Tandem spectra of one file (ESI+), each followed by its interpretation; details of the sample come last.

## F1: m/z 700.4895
146.982 100 C2H5NaO4P+
86.097 38 C5H12N+
184.074 18
57.070 15 C4H9+
95.086 15 C7H11+
71.086 12 C5H11+
81.070 9 C6H9+
109.101 8 C8H13+
85.101 7 C6H13+
83.086 6 C6H11+
495.441 6 C31H59O4+
67.055 5 C5H7+
69.070 5 C5H9+
97.101 5 C7H13+
517.423 4 C31H58NaO4+
What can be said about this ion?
Lipid PC 28:0 (C36H72NO8P, [M+Na]+); chains and positions are not fixed. Retention 6.5 min.

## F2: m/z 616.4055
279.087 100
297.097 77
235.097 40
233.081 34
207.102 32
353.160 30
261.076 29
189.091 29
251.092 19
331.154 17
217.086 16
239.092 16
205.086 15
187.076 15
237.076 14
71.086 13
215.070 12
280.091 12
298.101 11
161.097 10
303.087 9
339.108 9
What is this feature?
No confident match or formula. Retention 6.5 min.

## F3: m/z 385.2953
115.039 100 C5H7O3+
69.034 25 C4H5O+
161.045 15 C6H9O5+
71.086 12 C5H11+
57.070 9 C4H9+
116.042 6
What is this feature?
C22H41O5+; most likely C22H40O5 as [M+H]+. No structure assigned. Retention 6.9 min.

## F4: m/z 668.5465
57.070 100 C4H9+
355.285 98 C21H39O4+
81.070 90 C6H9+
95.086 80 C7H11+
71.086 66 C5H11+
221.081 59 C12H13O4+
381.301 57 C23H41O4+
67.055 52 C5H7+
109.101 51 C8H13+
267.087 48 C13H15O6+
135.117 43 C10H15+
281.102 40 C14H17O6+
69.070 36 C5H9+
79.055 32 C6H7+
107.086 31 C8H11+
239.092 31 C12H15O5+
93.070 30 C7H9+
175.076 30 C11H11O2+
177.091 29 C11H13O2+
85.101 29 C6H13+
121.101 28 C9H13+
83.086 28 C6H11+
What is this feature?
Best ion formula, uncertain: C39H74NO7+. This ion alone may not settle the call. Retention 6.9 min.

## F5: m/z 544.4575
355.285 100 C21H39O4+
57.070 75 C4H9+
71.086 62 C5H11+
327.253 57 C19H35O4+
95.086 50 C7H11+
383.316 39 C23H43O4+
229.180 38 C13H25O3+
81.070 36 C6H9+
155.143 28 C10H19O+
183.066 25 C9H11O4+
109.101 24 C8H13+
127.112 24 C8H15O+
85.101 24 C6H13+
356.288 24
411.347 23 C25H47O4+
67.055 19 C5H7+
99.081 18 C6H11O+
165.055 16 C9H9O3+
257.212 15 C15H29O3+
328.257 14
137.060 13 C8H9O2+
384.320 12
What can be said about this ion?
C31H62NO6+; most likely C31H58O6 as [M+NH4]+. No structure assigned. Likely class: Glycerolipids. Retention 7.1 min.

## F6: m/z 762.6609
95.086 100 C7H11+
81.070 95 C6H9+
184.074 85
67.055 66 C5H7+
57.070 63 C4H9+
71.086 45 C5H11+
109.101 42 C8H13+
465.395 39 C29H53O4+
83.086 35 C6H11+
69.070 33 C5H9+
93.070 31 C7H9+
121.101 30 C9H13+
135.117 28 C10H15+
85.101 27 C6H13+
107.086 21 C8H11+
123.117 20 C9H15+
55.055 19 C4H7+
79.055 18 C6H7+
97.101 18 C7H13+
155.143 16 C10H19O+
137.133 12 C10H17+
467.411 11 C29H55O4+
Which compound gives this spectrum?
[M+NH4]+ of TG 44:3, C47H84O6 (rule-based lipid annotation). Retention 7.1 min.

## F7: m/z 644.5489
411.348 100 C25H47O4+
383.316 87 C23H43O4+
95.086 74 C7H11+
57.070 71 C4H9+
71.086 63 C5H11+
229.180 56 C13H25O3+
81.070 56 C6H9+
253.071 49
181.050 47 C9H9O4+
155.143 42 C10H19O+
85.101 38 C6H13+
264.269 32 C18H34N+
257.212 32 C15H29O3+
254.074 29
209.081 25 C11H13O4+
412.350 22
384.319 21
163.076 19 C10H11O2+
109.101 19 C8H13+
67.055 17 C5H7+
439.377 17
235.060 17
Which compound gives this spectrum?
The ion is C37H74NO7+. Likely class: Glycerolipids. Retention 7.5 min.

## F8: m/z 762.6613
95.086 100 C7H11+
81.070 89 C6H9+
57.070 56 C4H9+
67.055 54 C5H7+
71.086 40 C5H11+
109.101 40 C8H13+
69.070 35 C5H9+
83.086 32 C6H11+
465.394 27 C29H53O4+
93.070 25 C7H9+
85.101 23 C6H13+
135.117 23 C10H15+
123.117 21 C9H15+
121.101 21 C9H13+
107.086 19 C8H11+
155.143 18 C10H19O+
97.101 17 C7H13+
79.055 16 C6H7+
55.055 16 C4H7+
184.073 15 C9H12O4+•
466.398 14
137.133 12 C10H17+
Identity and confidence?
C47H88NO6+; most likely C47H84O6 as [M+NH4]+. No structure assigned. Retention 7.5 min.

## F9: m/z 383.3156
95.086 100 C7H11+
81.070 93 C6H9+
57.070 84 C4H9+
71.086 78 C5H11+
383.316 67 C23H43O4+ (precursor)
85.101 59 C6H13+
155.143 45 C10H19O+
109.101 23 C8H13+
147.117 21 C11H15+
69.070 16 C5H9+
83.086 15 C6H11+
67.055 15 C5H7+
137.133 14 C10H17+
127.112 12 C8H15O+
97.101 12 C7H13+
135.117 10 C10H15+
161.133 9 C12H17+
107.086 8 C8H11+
156.147 8
129.131 8
189.164 8 C14H21+
55.055 7 C4H7+
Annotation?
The ion is C23H43O4+. Likely class: Glycerolipids. Retention 7.7 min.

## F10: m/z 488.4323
89.023 100 C3H5O3+
71.086 35 C5H11+
57.070 24 C4H9+
135.029 24 C4H7O5+
71.013 17 C3H3O2+
107.034 9 C3H7O4+
117.018 5 C4H5O4+
What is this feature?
C28H58NO5+; most likely C28H54O5 as [M+NH4]+. No structure assigned. Retention 8.0 min.

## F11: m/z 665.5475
204.139 100 C13H18NO+
276.124 67 C15H18NO4+
121.065 40 C8H9O+
294.134 38 C15H20NO5+
174.128 17 C12H16N+
205.142 13
202.123 12 C13H16NO+
277.127 11
147.117 10 C11H15+
177.128 10 C12H17O+
135.081 8 C9H11O+
105.070 8 C8H9+
71.086 8 C5H11+
150.091 7 C9H12NO+
57.070 6 C4H9+
250.144 6 C14H20NO3+
295.138 6
248.129 5 C14H18NO3+
Identity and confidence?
The ion is C39H73N2O6+. This ion alone may not settle the call. Retention 8.0 min.

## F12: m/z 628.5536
95.086 100 C7H11+
109.101 91 C8H13+
57.070 86 C4H9+
81.070 69 C6H9+
71.086 60 C5H11+
74.097 60
355.285 56 C21H39O4+
85.101 47 C6H13+
67.055 43 C5H7+
383.316 42 C23H43O4+
57.034 36 C3H5O+
313.274 34 C19H37O3+
71.049 34 C4H7O+
83.086 31 C6H11+
69.070 31 C5H9+
411.347 24 C25H47O4+
439.379 24 C27H51O4+
97.101 21 C7H13+
123.117 21 C9H15+
323.294 20 C21H39O2+
356.288 18
384.319 14
What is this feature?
The ion is C37H74NO6+. Likely class: Glycerolipids. Retention 8.1 min.

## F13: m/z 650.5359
57.070 100 C4H9+
81.070 64 C6H9+
184.074 63
355.285 63 C21H39O4+
95.086 59 C7H11+
353.269 58 C21H37O4+
67.055 45 C5H7+
93.070 34 C7H9+
135.117 34 C10H15+
71.086 32 C5H11+
109.101 32 C8H13+
79.054 31 C6H7+
127.112 31 C8H15O+
107.086 29 C8H11+
121.101 18 C9H13+
85.101 18 C6H13+
69.070 17 C5H9+
264.269 16 C18H34N+
265.272 16
489.394 15 C31H53O4+
461.364 13 C29H49O4+
155.143 13 C10H19O+
Which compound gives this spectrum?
[M+NH4]+ of TG 36:3, C39H68O6 (rule-based lipid annotation). Retention 8.1 min.

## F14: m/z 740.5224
95.086 100 C7H11+
81.070 93 C6H9+
57.070 75 C4H9+
313.274 67 C19H37O3+
67.055 62 C5H7+
71.086 59 C5H11+
109.101 50 C8H13+
93.070 40 C7H9+
91.054 37 C7H7+
83.086 35 C6H11+
79.055 33 C6H7+
85.101 32 C6H13+
69.070 32 C5H9+
119.086 32 C9H11+
105.070 28 C8H9+
133.101 25 C10H13+
123.117 23 C9H15+
121.101 21 C9H13+
184.074 21 C5H15NO4P+
97.101 20 C7H13+
107.086 20 C8H11+
55.055 19 C4H7+
Best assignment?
The ion is C41H75NO8P+. Likely class: Glycerophospholipids. Retention 8.2 min.

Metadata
Organism or sample type: Mus musculus
Mass spectrometer: Q Exactive
Preparation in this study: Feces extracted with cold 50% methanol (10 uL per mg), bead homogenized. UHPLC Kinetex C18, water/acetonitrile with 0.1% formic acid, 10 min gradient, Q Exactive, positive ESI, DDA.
Method: C18 positive mode DDA Q Exactive
Dataset: Maternal Infant Mouse Antibiotics
Keywords: antibiotics, milk
